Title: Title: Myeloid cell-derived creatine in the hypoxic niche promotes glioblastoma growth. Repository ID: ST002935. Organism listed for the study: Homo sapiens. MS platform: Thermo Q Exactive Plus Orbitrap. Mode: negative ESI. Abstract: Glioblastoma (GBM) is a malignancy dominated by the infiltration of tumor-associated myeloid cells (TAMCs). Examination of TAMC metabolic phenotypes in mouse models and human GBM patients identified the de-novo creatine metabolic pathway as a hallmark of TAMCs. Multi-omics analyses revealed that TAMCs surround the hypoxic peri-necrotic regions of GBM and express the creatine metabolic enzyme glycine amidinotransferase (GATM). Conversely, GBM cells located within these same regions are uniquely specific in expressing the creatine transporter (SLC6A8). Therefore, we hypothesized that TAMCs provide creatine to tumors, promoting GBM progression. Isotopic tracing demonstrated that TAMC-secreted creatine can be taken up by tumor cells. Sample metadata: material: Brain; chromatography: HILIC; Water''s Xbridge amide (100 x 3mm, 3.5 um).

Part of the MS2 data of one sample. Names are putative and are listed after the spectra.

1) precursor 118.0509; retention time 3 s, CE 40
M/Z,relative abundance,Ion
59.0136,1.00,C2H3O2- (C2H5NO lost)
72.0090,0.16,C2H2NO2- (C2H6O lost)
74.0247,0.23,C2H4NO2- (C2H4O lost)
118.0509,0.12,C4H8NO3- precursor
2) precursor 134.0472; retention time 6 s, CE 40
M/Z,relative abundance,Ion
82.0104,0.01,
90.0097,0.13,C4N3- (CH4N2 lost)
92.0254,0.01,C4H2N3- (CH2N2 lost)
99.9259,0.05,
107.0360,0.10,C4H3N4- (HCN lost)
134.0471,1.00,C5H4N5- precursor
3) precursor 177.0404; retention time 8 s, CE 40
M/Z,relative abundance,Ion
52.0459,0.06,
59.0136,1.00,C2H3O2-
60.9294,0.06,
4) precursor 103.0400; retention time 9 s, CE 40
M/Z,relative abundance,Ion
52.9259,0.19,
57.0342,0.93,C3H5O- (CH2O2 lost)
59.0136,0.68,C2H3O2- (C2H4O lost)
72.0089,0.28,
73.0294,0.34,C3H5O2- (CH2O lost)
74.0244,0.22,
78.9419,0.23,
78.9680,0.20,
85.0296,0.38,C4H5O2- (H2O lost)
103.0398,1.00,C4H7O3- precursor
5) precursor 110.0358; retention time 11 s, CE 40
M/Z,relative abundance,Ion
55.0298,0.06,C2H3N2- (C2HNO lost)
57.0662,0.04,
64.0067,0.05,
65.9984,1.00,C3NO- (CH4N2 lost)
66.0347,0.11,
67.0305,0.05,C3H3N2- (HNCO lost)
69.0175,0.05,
71.0261,0.04,
110.0356,0.17,C4H4N3O- precursor
6) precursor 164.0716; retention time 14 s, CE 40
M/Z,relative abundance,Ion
72.0090,0.30,C2H2NO2- (C7H8 lost)
121.0293,0.13,C7H5O2- (C2H5N lost)
147.0451,1.00,C9H7O2- (NH3 lost)
164.0716,0.45,C9H10NO2- precursor
7) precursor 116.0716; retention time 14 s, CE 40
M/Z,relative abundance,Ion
59.0136,1.00,C2H3O2- (C3H7N lost)
72.0090,0.16,C2H2NO2- (C3H8 lost)
74.0247,0.22,C2H4NO2- (C3H6 lost)
8) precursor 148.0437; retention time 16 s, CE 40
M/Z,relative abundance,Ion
100.0404,0.72,C4H6NO2- (CH4S lost)
106.0047,0.33,
145.1799,0.35,
148.0432,1.00,C5H10NO2S- precursor
9) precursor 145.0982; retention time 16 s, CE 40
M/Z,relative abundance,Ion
58.0171,0.02,
59.0136,0.15,C2H3O2- (C4H10N2 lost)
83.0503,0.04,C5H7O- (CH6N2O lost)
87.0088,0.03,
101.0610,0.03,C5H9O2- (CH4N2 lost)
115.9209,0.03,
118.0039,0.02,
127.0405,0.03,
145.0981,1.00,C6H13N2O2- precursor
10) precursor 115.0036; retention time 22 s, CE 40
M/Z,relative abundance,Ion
55.0132,0.15,
59.0135,0.31,C2H3O2- (C2O2 lost)
71.0140,1.00,C3H3O2- (CO2 lost)
71.0501,0.43,
11) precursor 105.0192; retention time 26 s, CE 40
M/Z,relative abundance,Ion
56.0327,0.07,
59.0136,1.00,C2H3O2- (CH2O2 lost)
63.8918,0.08,
105.0191,0.25,C3H5O4- precursor
12) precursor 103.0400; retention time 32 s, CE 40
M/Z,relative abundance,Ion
50.0219,0.21,
57.0343,0.95,C3H5O- (CH2O2 lost)
59.0136,0.72,C2H3O2- (C2H4O lost)
72.0091,0.45,
73.0295,0.49,C3H5O2- (CH2O lost)
74.0245,0.59,
85.0295,0.43,C4H5O2- (H2O lost)
97.8569,0.24,
103.0400,1.00,C4H7O3- precursor
13) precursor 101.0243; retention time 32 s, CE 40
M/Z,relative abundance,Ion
57.0343,0.28,C3H5O- (CO2 lost)
59.0136,1.00,C2H3O2- (C2H2O lost)
60.0169,0.67,
73.0297,0.26,C3H5O2- (CO lost)
80.9272,0.24,
94.0075,0.23,
101.0239,0.57,C4H5O3- precursor
14) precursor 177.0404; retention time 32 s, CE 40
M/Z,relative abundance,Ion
56.9083,0.05,
59.0136,1.00,C2H3O2-
116.9399,0.07,
130.8888,0.07,
155.8230,0.07,
15) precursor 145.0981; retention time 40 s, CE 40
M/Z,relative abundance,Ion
52.9167,0.02,
57.0343,0.03,C3H5O- (C3H8N2O lost)
59.0111,0.02,
59.0135,0.11,C2H3O2- (C4H10N2 lost)
66.0160,0.02,
83.0502,0.05,C5H7O- (CH6N2O lost)
115.9208,0.04,
127.0394,0.03,
145.0981,1.00,C6H13N2O2- precursor
16) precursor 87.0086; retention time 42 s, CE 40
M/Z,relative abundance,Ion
53.0184,0.24,
59.0135,0.29,C2H3O2- (CO lost)
87.0087,1.00,C3H3O3- precursor
17) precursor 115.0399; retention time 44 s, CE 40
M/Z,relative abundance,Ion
59.0136,0.37,C2H3O2- (C3H4O lost)
70.9670,0.12,
71.0138,1.00,C3H3O2- (C2H4O lost)
71.0500,0.30,C4H7O- (CO2 lost)
88.9779,0.14,
89.0142,0.17,
98.0566,0.16,
115.0400,0.69,C5H7O3- precursor
18) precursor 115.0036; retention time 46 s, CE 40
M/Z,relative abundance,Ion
51.9088,0.09,
59.0136,0.30,C2H3O2- (C2O2 lost)
68.9958,0.15,
71.0137,1.00,C3H3O2- (CO2 lost)
71.0502,0.35,
83.0639,0.13,

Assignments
1 (118.0509): Likely formula C4H9NO3 ([M-H]-, ion C4H8NO3-). Likely class: Carboxylic acids and derivatives.
Possible structures for C4H9NO3 [M-H]- (probability): threonine, CC(O)C(N)C(=O)O 44%; N-hydroxy-N-(2-hydroxyethyl)acetamide, CC(=O)N(O)CCO 9%; .gamma.-Amino-.beta.-hydroxybutyric acid, NCC(O)CC(=O)O 8%; N-ethoxy-N-hydroxyacetamide, CCON(O)C(C)=O 8%; N-hydroxy-N-(1-hydroxyethyl)acetamide, CC(=O)N(O)C(C)O 5%; not listed 26%
2 (134.0472): Ion formula C5H4N5-; adduct and structure open.
3 (177.0404): Ion formula C6H9O6-; adduct and structure open.
4 (103.0400): Ion formula C4H7O3-; adduct and structure open.
5 (110.0358): Likely formula C4H5N3O ([M-H]-, ion C4H4N3O-).
Possible structures for C4H5N3O [M-H]- (probability): 5-amino-1H-pyridazin-4-one, Nc1c[nH]ncc1=O 6%; 4-amino-1H-pyrimidin-6-one, Nc1cc(=O)[nH]cn1 5%; not listed 89%
6 (164.0716): [M-H]- of C9H11NO2: Phenylalanine, NC(Cc1ccccc1)C(=O)O, or an isomer much like it. Likely class: Carboxylic acids and derivatives.
Possible structures for C9H11NO2 [M-H]- (probability): Phenylalanine, NC(Cc1ccccc1)C(=O)O 48%; not listed 52%
7 (116.0716): Ion formula C5H10NO2-; adduct and structure open. Likely class: Carboxylic acids and derivatives.
8 (148.0437): Likely formula C5H11NO2S ([M-H]-, ion C5H10NO2S-).
Possible structures for C5H11NO2S [M-H]- (probability): Methionine, CSCCC(N)C(=O)O 30%; not listed 70%
9 (145.0982): Ion formula C6H13N2O2-; adduct and structure open.
10 (115.0036): Ion formula C4H3O4-; adduct and structure open.
11 (105.0192): Ion formula C3H5O4-; adduct and structure open.
12 (103.0400): Ion formula C4H7O3-; adduct and structure open.
13 (101.0243): Ion formula C4H5O3-; adduct and structure open.
14 (177.0404): Ion formula C6H9O6-; adduct and structure open.
15 (145.0981): Ion formula C6H13N2O2-; adduct and structure open.
16 (87.0086): Ion formula C3H3O3-; adduct and structure open. This ion alone may not settle the call.
17 (115.0399): Ion formula C5H7O3-; adduct and structure open.
18 (115.0036): Ion formula C4H3O4-; adduct and structure open.
